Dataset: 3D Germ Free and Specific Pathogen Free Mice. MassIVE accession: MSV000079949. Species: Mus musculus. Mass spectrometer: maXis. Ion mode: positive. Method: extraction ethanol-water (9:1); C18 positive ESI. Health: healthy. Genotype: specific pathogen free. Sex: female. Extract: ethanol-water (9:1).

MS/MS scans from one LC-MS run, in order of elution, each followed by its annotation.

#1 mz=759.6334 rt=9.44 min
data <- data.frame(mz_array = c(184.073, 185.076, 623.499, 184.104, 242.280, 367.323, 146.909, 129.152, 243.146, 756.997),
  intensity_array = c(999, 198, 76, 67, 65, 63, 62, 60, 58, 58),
  ion = c("C5H15NO4P+", NA, NA, NA, NA, NA, NA, NA, "C8H24N2O4P+", NA))
Identity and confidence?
sphingomyelin; SM 38:1;O2; C43H87N2O6P; [M+H]+.

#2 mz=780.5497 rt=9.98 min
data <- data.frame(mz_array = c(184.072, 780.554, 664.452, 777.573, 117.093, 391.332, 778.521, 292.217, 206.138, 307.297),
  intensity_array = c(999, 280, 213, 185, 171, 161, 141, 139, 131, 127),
  ion = c("C5H15NO4P+", "C44H79NO8P+ precursor", "C41H63NO4P+", NA, NA, "C22H48O3P+", NA, NA, "C9H20NO4+", NA))
Annotation?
Fragments are those of a phosphatidylcholine. Mass fits PC 36:5, C44H78NO8P, as [M+H]+. Only the total of carbons and double bonds is known.

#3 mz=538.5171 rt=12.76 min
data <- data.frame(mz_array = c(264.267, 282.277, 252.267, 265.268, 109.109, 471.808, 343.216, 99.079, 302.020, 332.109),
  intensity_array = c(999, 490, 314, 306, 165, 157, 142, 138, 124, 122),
  ion = c("C18H34N+", NA, "C17H34N+", NA, NA, NA, NA, NA, NA, NA))
Which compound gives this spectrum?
Fragments are those of a ceramide. Mass fits Cer 18:1;O2/16:0, C34H67NO3, as [M+H]+.

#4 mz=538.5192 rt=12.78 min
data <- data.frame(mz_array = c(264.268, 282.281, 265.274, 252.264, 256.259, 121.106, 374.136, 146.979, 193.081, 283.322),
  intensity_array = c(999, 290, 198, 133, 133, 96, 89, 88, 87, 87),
  ion = c("C18H34N+", NA, NA, NA, NA, NA, NA, NA, NA, NA))
What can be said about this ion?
[M+H]+ of Cer 18:1;O2/16:0, C34H67NO3 (rule-based lipid annotation). Double-bond positions are not determined.
